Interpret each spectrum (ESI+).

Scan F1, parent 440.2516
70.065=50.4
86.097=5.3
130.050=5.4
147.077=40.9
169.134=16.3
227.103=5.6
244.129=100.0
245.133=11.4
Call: Likely formula C20H33N5O6 ([M+H]+, ion C20H34N5O6+). (p = 0.99). tR 66 s.
Ranked candidates for C20H33N5O6 [M+H]+: CC(C)C(NC(=O)C1CCCN1)C(=O)N1CCCC1C(=O)NC(CCC(N)=O)C(=O)O (in silico): 0.22; other: 0.78
Peak assignments: 70.065 C4H8N+; 86.097 C5H12N+; 130.050 C5H8NO3+; 147.077 C5H11N2O3+; 169.134 C9H17N2O+; 227.103 C10H15N2O4+; 244.129 C10H18N3O4+

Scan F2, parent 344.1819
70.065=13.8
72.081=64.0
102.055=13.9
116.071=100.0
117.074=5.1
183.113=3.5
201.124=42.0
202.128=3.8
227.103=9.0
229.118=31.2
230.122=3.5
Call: Likely formula C15H25N3O6 ([M+H]+, ion C15H26N3O6+). (p = 1.00). tR 67 s.
Ranked candidates for C15H25N3O6 [M+H]+: Val-Glu-Pro, CC(C)C(N)C(=O)NC(CCC(=O)O)C(=O)N1CCCC1C(=O)O: 0.38; Glu-Val-Pro, CC(C)C(NC(=O)C(N)CCC(=O)O)C(=O)N1CCCC1C(=O)O: 0.11; other: 0.51
Peak assignments: 70.065 C4H8N+; 72.081 C4H10N+; 102.055 C4H8NO2+; 116.071 C5H10NO2+; 201.124 C9H17N2O3+; 227.103 C10H15N2O4+; 229.118 C10H17N2O4+

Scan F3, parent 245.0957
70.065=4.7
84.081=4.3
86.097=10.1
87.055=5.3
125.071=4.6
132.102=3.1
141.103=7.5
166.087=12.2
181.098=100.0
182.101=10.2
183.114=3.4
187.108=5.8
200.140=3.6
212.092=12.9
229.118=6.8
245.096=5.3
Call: Ion formula probably C10H17N2O3S+. (p = 0.61). tR 68 s.
Peak assignments: 70.065 C4H8N+; 84.081 C5H10N+; 86.097 C5H12N+; 87.055 C3H7N2O+; 125.071 C6H9N2O+; 141.103 C7H13N2O+; 166.087 C9H12NO2+ (loss of CH5NOS); 181.098 C9H13N2O2+ (loss of CH4OS); 187.108 C8H15N2O3+ (loss of C2H2S); 245.096 C10H17N2O3S+ precursor

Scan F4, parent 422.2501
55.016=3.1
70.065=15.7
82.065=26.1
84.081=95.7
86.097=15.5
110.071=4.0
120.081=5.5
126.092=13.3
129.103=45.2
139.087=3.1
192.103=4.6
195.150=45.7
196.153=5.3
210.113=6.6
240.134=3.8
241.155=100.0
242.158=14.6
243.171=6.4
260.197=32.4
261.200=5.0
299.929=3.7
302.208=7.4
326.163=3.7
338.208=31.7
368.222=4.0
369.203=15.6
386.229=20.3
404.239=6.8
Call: Likely formula C18H35N3O8 ([M+H]+, ion C18H36N3O8+). (p = 0.79). tR 68 s.
Peak assignments: 70.065 C4H8N+; 82.065 C5H8N+; 84.081 C5H10N+; 86.097 C5H12N+; 110.071 C5H8N3+; 120.081 C8H10N+; 126.092 C7H12NO+; 129.103 C6H13N2O+; 192.103 C11H14NO2+; 195.150 C11H19N2O+; 210.113 C11H16NO3+; 241.155 C12H21N2O3+; 243.171 C12H23N2O3+; 260.197 C12H26N3O3+; 302.208 C14H28N3O4+; 338.208 C17H28N3O4+ (loss of CH8O4); 369.203 C18H29N2O6+ (loss of 2 H2O + NH3); 386.229 C18H32N3O6+ (loss of 2 H2O); 404.239 C18H34N3O7+ (loss of H2O)

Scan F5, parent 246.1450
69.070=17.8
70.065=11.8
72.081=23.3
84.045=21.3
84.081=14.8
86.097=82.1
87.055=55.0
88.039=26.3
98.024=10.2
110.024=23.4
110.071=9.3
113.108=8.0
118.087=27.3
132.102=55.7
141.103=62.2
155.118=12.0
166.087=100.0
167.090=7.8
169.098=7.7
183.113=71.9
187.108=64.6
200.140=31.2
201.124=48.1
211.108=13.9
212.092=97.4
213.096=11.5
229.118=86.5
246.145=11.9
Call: Likely formula C10H19N3O4 ([M+H]+, ion C10H20N3O4+). Likely class: Carboxylic acids and derivatives. (p = 0.96). tR 71 s.
Ranked candidates for C10H19N3O4 [M+H]+: Asparaginyl-Isoleucine, CCC(C)C(NC(=O)C(N)CC(N)=O)C(=O)O: 0.18; Asn-Leu, CC(C)CC(NC(=O)C(N)CC(N)=O)C(=O)O: 0.04; other: 0.78
Peak assignments: 69.070 C5H9+; 70.065 C4H8N+; 72.081 C4H10N+; 84.045 C4H6NO+; 84.081 C5H10N+; 86.097 C5H12N+; 87.055 C3H7N2O+; 88.039 C3H6NO2+; 98.024 C4H4NO2+; 110.024 C5H4NO2+; 110.071 C5H8N3+; 113.108 C6H13N2+; 118.087 C5H12NO2+; 132.102 C6H14NO2+; 141.103 C7H13N2O+; 155.118 C8H15N2O+ (loss of C2H5NO3); 166.087 C9H12NO2+ (loss of CH8N2O2); 169.098 C8H13N2O2+ (loss of C2H7NO2); 183.113 C9H15N2O2+ (loss of CH5NO2); 187.108 C8H15N2O3+ (loss of C2H5NO); 200.140 C9H18N3O2+ (loss of CH2O2); 201.124 C9H17N2O3+ (loss of CH3NO); 211.108 C10H15N2O3+ (loss of H2O + NH3); 229.118 C10H17N2O4+ (loss of NH3); 246.145 C10H20N3O4+ precursor

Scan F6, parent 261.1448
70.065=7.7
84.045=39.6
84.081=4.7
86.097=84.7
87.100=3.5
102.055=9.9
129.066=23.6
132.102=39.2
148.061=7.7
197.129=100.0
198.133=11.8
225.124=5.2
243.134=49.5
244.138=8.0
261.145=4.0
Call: Ion formula C11H21N2O5+; adduct and structure open. (p = 1.00). tR 73 s.
Peak assignments: 70.065 C4H8N+; 84.045 C4H6NO+; 84.081 C5H10N+; 86.097 C5H12N+; 102.055 C4H8NO2+; 129.066 C5H9N2O2+; 132.102 C6H14NO2+; 148.061 C5H10NO4+; 197.129 C10H17N2O2+ (loss of CH2O2 + H2O); 225.124 C11H17N2O3+ (loss of 2 H2O); 243.134 C11H19N2O4+ (loss of H2O); 261.145 C11H21N2O5+ precursor

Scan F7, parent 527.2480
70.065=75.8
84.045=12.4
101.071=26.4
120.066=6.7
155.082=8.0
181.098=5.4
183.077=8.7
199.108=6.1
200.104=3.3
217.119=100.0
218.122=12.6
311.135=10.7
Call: Likely formula C22H34N6O9 ([M+H]+, ion C22H35N6O9+). (p = 0.97). tR 73 s.
Ranked candidates for C22H34N6O9 [M+H]+: CC(NC(=O)C1CCC(=O)N1)C(=O)NC(CCC(N)=O)C(=O)N1CCCC1C(=O)NC(C(=O)O)C(C)O (in silico): 0.15; other: 0.85
Peak assignments: 70.065 C4H8N+; 84.045 C4H6NO+; 101.071 C4H9N2O+; 120.066 C4H10NO3+; 155.082 C7H11N2O2+; 181.098 C9H13N2O2+; 183.077 C8H11N2O3+; 199.108 C9H15N2O3+; 217.119 C9H17N2O4+

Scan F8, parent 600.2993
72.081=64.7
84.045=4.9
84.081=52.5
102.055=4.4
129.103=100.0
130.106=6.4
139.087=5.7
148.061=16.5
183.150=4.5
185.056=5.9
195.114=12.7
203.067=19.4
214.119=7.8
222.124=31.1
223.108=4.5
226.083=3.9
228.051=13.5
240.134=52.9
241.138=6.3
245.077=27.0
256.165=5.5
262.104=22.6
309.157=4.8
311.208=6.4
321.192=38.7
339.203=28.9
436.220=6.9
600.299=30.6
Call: Likely formula C25H41N7O10 ([M+H]+, ion C25H42N7O10+). (p = 0.92). tR 75 s.
Ranked candidates for C25H41N7O10 [M+H]+: CC(C)C(NC(=O)C(CCCCN)NC(=O)C1CCC(=O)N1)C(=O)NC(CC(N)=O)C(=O)NC(CCC(=O)O)C(=O)O (in silico): 0.18; other: 0.82
Peak assignments: 72.081 C4H10N+; 84.045 C4H6NO+; 84.081 C5H10N+; 102.055 C4H8NO2+; 129.103 C6H13N2O+; 139.087 C7H11N2O+; 148.061 C5H10NO4+; 183.150 C10H19N2O+; 195.114 C10H15N2O2+; 203.067 C7H11N2O5+; 214.119 C9H16N3O3+; 222.124 C11H16N3O2+; 223.108 C11H15N2O3+; 228.051 C9H10NO6+; 240.134 C11H18N3O3+; 245.077 C9H13N2O6+; 256.165 C12H22N3O3+; 262.104 C9H16N3O6+; 309.157 C14H21N4O4+; 600.299 C25H42N7O10+ precursor

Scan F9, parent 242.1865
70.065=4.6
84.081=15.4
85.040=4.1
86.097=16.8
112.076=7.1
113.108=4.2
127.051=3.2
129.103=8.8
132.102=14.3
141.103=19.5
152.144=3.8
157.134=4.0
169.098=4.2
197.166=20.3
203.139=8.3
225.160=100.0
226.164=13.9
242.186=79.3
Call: Likely formula C12H23N3O2 ([M+H]+, ion C12H24N3O2+). (p = 0.74). tR 75 s.
Ranked candidates for C12H23N3O2 [M+H]+: 3-(4-aminobutyl)-6-(2-methylpropyl)piperazine-2,5-dione, CC(C)CC1NC(=O)C(CCCCN)NC1=O: 0.40; 3-(4-aminobutyl)-6-[(2S)-butan-2-yl]piperazine-2,5-dione, CCC(C)C1NC(=O)C(CCCCN)NC1=O (in silico): 0.10; other: 0.50
Peak assignments: 70.065 C4H8N+; 84.081 C5H10N+; 85.040 C3H5N2O+; 86.097 C5H12N+; 112.076 C6H10NO+; 113.108 C6H13N2+; 129.103 C6H13N2O+; 132.102 C6H14NO2+; 141.103 C7H13N2O+; 157.134 C8H17N2O+ (loss of C4H7NO); 169.098 C8H13N2O2+ (loss of C4H11N); 197.166 C11H21N2O+ (loss of CH3NO); 225.160 C12H21N2O2+ (loss of NH3); 242.186 C12H24N3O2+ precursor

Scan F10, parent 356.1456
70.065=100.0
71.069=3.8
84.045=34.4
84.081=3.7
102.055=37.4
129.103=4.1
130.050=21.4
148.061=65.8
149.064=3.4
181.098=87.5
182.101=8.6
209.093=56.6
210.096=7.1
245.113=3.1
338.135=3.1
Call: Likely formula C15H21N3O7 ([M+H]+, ion C15H22N3O7+). (p = 0.93). tR 76 s.
Ranked candidates: O=C(O)CCC(NC(=O)C1CCCN1C(=O)C1CCC(=O)N1)C(=O)O as [M+H]+ (in silico): 0.18; Glu-Pro-Glu, NC(CCC(=O)O)C(=O)N1CCCC1C(=O)NC(CCC(=O)O)C(=O)O as [M+H-H2O]+: 0.04; other: 0.78
Peak assignments: 70.065 C4H8N+; 84.045 C4H6NO+; 102.055 C4H8NO2+; 129.103 C6H13N2O+; 130.050 C5H8NO3+; 148.061 C5H10NO4+; 181.098 C9H13N2O2+; 209.093 C10H13N2O3+

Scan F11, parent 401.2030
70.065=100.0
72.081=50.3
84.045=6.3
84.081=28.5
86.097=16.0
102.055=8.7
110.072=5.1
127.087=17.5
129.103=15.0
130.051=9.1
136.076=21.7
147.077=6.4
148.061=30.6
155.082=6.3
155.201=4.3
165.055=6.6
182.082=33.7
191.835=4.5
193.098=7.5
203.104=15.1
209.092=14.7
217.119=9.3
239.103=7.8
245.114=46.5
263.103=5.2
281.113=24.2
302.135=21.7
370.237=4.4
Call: Likely formula C17H28N4O7 ([M+H]+, ion C17H29N4O7+). Likely class: Polypeptides. (p = 0.95). tR 76 s.
Ranked candidates for C17H28N4O7 [M+H]+: CC(C)C(N)C(=O)NCC(=O)N1CCCC1C(=O)NC(CCC(=O)O)C(=O)O (in silico): 0.17; other: 0.83
Peak assignments: 70.065 C4H8N+; 72.081 C4H10N+; 84.045 C4H6NO+; 84.081 C5H10N+; 86.097 C5H12N+; 102.055 C4H8NO2+; 110.072 C5H8N3+; 127.087 C6H11N2O+; 129.103 C6H13N2O+; 130.051 C5H8NO3+; 136.076 C8H10NO+; 147.077 C5H11N2O3+; 148.061 C5H10NO4+; 155.082 C7H11N2O2+; 165.055 C9H9O3+; 182.082 C9H12NO3+; 193.098 C10H13N2O2+; 203.104 C8H15N2O4+; 209.092 C10H13N2O3+; 217.119 C9H17N2O4+; 239.103 C11H15N2O4+; 245.114 C10H17N2O5+; 281.113 C13H17N2O5+; 302.135 C12H20N3O6+ (loss of C5H9NO)

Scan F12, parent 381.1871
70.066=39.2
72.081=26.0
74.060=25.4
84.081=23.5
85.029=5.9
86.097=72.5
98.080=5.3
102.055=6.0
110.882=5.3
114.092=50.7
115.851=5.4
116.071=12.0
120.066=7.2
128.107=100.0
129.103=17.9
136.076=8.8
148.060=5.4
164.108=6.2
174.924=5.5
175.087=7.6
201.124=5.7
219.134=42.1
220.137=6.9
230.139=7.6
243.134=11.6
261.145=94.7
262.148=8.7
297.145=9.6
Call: Likely formula C15H28N2O9 ([M+H]+, ion C15H29N2O9+). (p = 0.92). tR 77 s.
Peak assignments: 70.066 C4H8N+; 72.081 C4H10N+; 74.060 C3H8NO+; 84.081 C5H10N+; 85.029 C4H5O2+; 86.097 C5H12N+; 102.055 C4H8NO2+; 114.092 C6H12NO+; 116.071 C5H10NO2+; 120.066 C4H10NO3+; 128.107 C7H14NO+; 129.103 C6H13N2O+; 136.076 C8H10NO+; 148.060 C5H10NO4+; 164.108 C10H14NO+; 175.087 C10H11N2O+; 201.124 C9H17N2O3+; 219.134 C9H19N2O4+; 230.139 C11H20NO4+; 243.134 C11H19N2O4+; 261.145 C11H21N2O5+; 297.145 C14H21N2O5+ (loss of CH8O4)

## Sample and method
Sample origin: Staphylococcus aureus
Instrument: Q Exactive
Preparation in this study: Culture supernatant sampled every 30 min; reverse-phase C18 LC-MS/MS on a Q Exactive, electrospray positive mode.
Sample metadata: material: culture supernatant; strain: USA300; method: C18 reverse phase, positive ESI, Q Exactive; time: 60 min; medium: RPMI + 10% LB
Project: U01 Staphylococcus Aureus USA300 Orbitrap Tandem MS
